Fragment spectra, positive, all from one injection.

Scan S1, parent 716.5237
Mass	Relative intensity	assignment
109.106	13
123.120	9
135.118	6	C10H15+
149.134	10	C11H17+
184.073	82	C5H15NO4P+
185.079	5
219.209	4
239.236	16
247.241	5
263.238	5	C18H31O+
265.252	6	C18H33O+
306.283	5
308.295	4	C20H38NO+
337.283	4
575.502	100
576.506	45
577.519	48	C37H69O4+
578.522	10
Result: The ion is C39H75NO8P+. Confidence 1.00. It comes off at 8.0 min.

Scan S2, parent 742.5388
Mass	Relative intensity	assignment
95.089	8
109.103	6
121.103	6	C9H13+
123.118	6	C9H15+
135.118	7	C10H15+
149.133	5	C11H17+
184.075	8	C5H15NO4P+
247.242	5	C18H31+
263.235	12
265.252	18	C18H33O+
306.277	9
308.295	8	C20H38NO+
337.274	6	C21H37O3+
339.288	7
601.518	100	C39H69O4+
602.522	42
603.533	79
604.536	22
Result: The ion is C41H77NO8P+. Confidence 0.99. It comes off at 8.2 min.

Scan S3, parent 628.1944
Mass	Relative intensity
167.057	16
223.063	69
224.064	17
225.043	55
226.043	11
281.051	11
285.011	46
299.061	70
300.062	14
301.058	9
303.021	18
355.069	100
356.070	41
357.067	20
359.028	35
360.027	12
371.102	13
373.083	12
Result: Not annotated. It comes off at 8.2 min.

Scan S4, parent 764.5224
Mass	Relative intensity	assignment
120.968	27	C2H2O4P+
164.010	100	C2H8NNaO4P+
184.074	91
185.076	10
577.511	5
578.525	5
601.515	23
602.521	15	C38H68NO4+
603.532	11
604.539	6
623.494	34
624.506	9	C40H66NO4+
625.517	21
626.520	9
721.486	10	C39H71NaO8P+
722.479	8	C38H70NNaO8P+
723.483	8
764.513	13
Result: The ion is C41H76NNaO8P+. Class: Glycerophospholipids. Confidence 0.98. It comes off at 8.3 min.

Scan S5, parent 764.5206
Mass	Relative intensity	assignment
120.969	42	C2H2O4P+
145.998	7	C2H6NNaO3P+
164.010	100	C2H8NNaO4P+
184.074	90
185.076	8
263.236	10	C16H32NaO+
265.250	7	C16H34NaO+
441.243	10
577.517	9
601.521	29
602.518	12
603.538	17
623.501	22	C39H68NaO4+
624.505	13	C40H66NO4+
625.513	19
626.516	7
721.467	19	C38H69NNaO8P+•
723.494	9	C39H73NaO8P+
Result: The ion is C41H76NNaO8P+. Confidence 0.98. It comes off at 8.3 min.

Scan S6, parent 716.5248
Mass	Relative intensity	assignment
123.119	3
184.074	100	C5H15NO4P+
185.075	7
234.219	6
239.236	5
306.282	5	C20H36NO+
337.271	3
575.503	40	C37H67O4+
576.514	14	C33H71NO4P+
577.519	18	C37H69O4+
578.527	8
Result: The ion is C39H75NO8P+. Class: Glycerophospholipids. Confidence 1.00. It comes off at 8.5 min.

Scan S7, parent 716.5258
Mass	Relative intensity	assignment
123.119	4
184.074	100	C5H15NO4P+
185.075	6
234.222	8	C16H28N+
239.235	4
263.237	5	C18H31O+
306.280	3
313.271	4
337.270	5
575.501	34
576.508	10
577.515	18
Result: The ion is C39H75NO8P+. Confidence 1.00. It comes off at 8.6 min.

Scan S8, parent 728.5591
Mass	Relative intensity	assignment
184.074	100	C5H15NO4P+
337.272	13
339.288	23
340.288	7	C20H38NO3+
390.280	4
589.514	5
Result: The ion is C41H79NO7P+. Confidence 0.98. It comes off at 8.9 min.

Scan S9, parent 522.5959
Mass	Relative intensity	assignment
98.107	2
119.083	2
267.266	3
268.302	24	C18H38N+
269.300	4
270.285	2
270.314	3
272.269	2
272.292	3
273.319	2
282.316	4	C19H40N+
296.331	23	C20H42N+
298.314	2
298.346	3
299.068	3
506.563	7
520.574	4
522.597	100	C36H76N+ (precursor)
Result: The ion is C36H76N+. Confidence 0.95. It comes off at 9.1 min.
Structure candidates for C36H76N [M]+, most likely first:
- hexadecyl-dimethyl-octadecylazanium, CCCCCCCCCCCCCCCCCC[N+](C)(C)CCCCCCCCCCCCCCCC 0.07
- trihexyl(octadecyl)azanium, CCCCCCCCCCCCCCCCCC[N+](CCCCCC)(CCCCCC)CCCCCC 0.04
- something else 0.89

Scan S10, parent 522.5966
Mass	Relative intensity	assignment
140.075	2
190.903	3
218.008	2
239.238	3
268.260	3
268.301	41	C18H38N+
269.291	3
270.314	7
271.319	3
272.297	7
296.333	34	C20H42N+
297.333	4
300.337	3
495.797	2
495.828	2
506.563	5
520.580	12
522.598	100	C36H76N+ (precursor)
Result: The ion is C36H76N+. Confidence 0.93. It comes off at 9.2 min.
Structure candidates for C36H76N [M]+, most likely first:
- hexadecyl-dimethyl-octadecylazanium, CCCCCCCCCCCCCCCCCC[N+](C)(C)CCCCCCCCCCCCCCCC 0.09
- trihexyl(octadecyl)azanium, CCCCCCCCCCCCCCCCCC[N+](CCCCCC)(CCCCCC)CCCCCC 0.03
- something else 0.88

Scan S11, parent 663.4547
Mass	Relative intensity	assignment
327.073	3
383.142	11	C22H24O4P+
439.205	37	C26H32O4P+
440.211	10
495.266	100	C30H40O4P+
496.265	29
497.273	9
551.327	46	C34H48O4P+
552.331	18
553.342	8
607.391	21	C38H56O4P+
608.387	6
663.455	5	C42H64O4P+ (precursor)
Result: Tris(2,4-di-tert-butylphenyl)phosphate, C42H63O4P, [M+H]+, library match (level 2). SMILES CC(C)(C)c1ccc(OP(=O)(Oc2ccc(C(C)(C)C)cc2C(C)(C)C)Oc2ccc(C(C)(C)C)cc2C(C)(C)C)c(C(C)(C)C)c1. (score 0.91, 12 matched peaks). It comes off at 10.2 min.

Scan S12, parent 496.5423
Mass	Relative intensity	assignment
190.863	7
268.310	10
269.303	7
282.317	33	C19H40N+
283.324	10
284.331	11	C19H42N+
285.333	7
296.332	7	C20H42N+
300.326	100	C19H42NO+
301.327	22
338.368	8
356.387	7
369.090	6
422.466	6
478.528	11
494.365	9
494.567	79
496.540	18
Result: The ion is C33H70NO+. Confidence 1.00. It comes off at 11.5 min.

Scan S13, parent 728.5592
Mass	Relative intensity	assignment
95.088	5
97.105	6
109.105	7
135.118	8	C10H15+
184.073	100	C5H15NO4P+
263.237	5	C18H31O+
294.315	4	C20H40N+
306.283	4	C20H36NO+
307.299	9	C21H39O+
335.261	4	C21H35O3+
337.273	79
338.274	15
339.291	14	C21H39O3+
392.292	11	C20H43NO4P+
587.540	23	C39H71O3+
588.553	7	C35H75NO3P+
589.518	5
591.541	4	C38H71O4+
Result: The ion is C41H79NO7P+. Confidence 0.98. It comes off at 12.2 min.

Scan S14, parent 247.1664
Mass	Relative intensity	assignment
100.974	4
107.057	4
124.088	100	C6H10N3+
125.095	18
138.086	4
148.088	25	C8H10N3+
149.088	16
163.001	3
165.113	19
170.102	3
186.122	3
188.098	4
189.111	7
202.077	3
203.110	3
206.139	5
207.126	3
208.074	3
Result: The ion is C12H19N6+. Another ion of the same compound would help confirm this. Confidence 0.93. It comes off at 12.2 min.

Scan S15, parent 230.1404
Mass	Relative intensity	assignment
107.063	22
108.067	6
109.077	1
124.065	3
124.089	40	C6H10N3+
125.091	7
131.063	2
148.089	32	C8H10N3+
149.084	24	C7H9N4+
150.081	2
171.093	1
172.087	8	C10H10N3+
173.090	1
189.113	20	C10H13N4+
190.102	1
213.115	2	C12H13N4+
230.141	100	C12H16N5+ (precursor)
Result: The ion is C12H16N5+. Class: Diazines. Confidence 1.00. It comes off at 12.3 min.

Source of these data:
MS platform: impact
Run type: blank
Data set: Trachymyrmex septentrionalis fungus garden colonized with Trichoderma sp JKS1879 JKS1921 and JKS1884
Tags: Fungus garden, Trichoderma
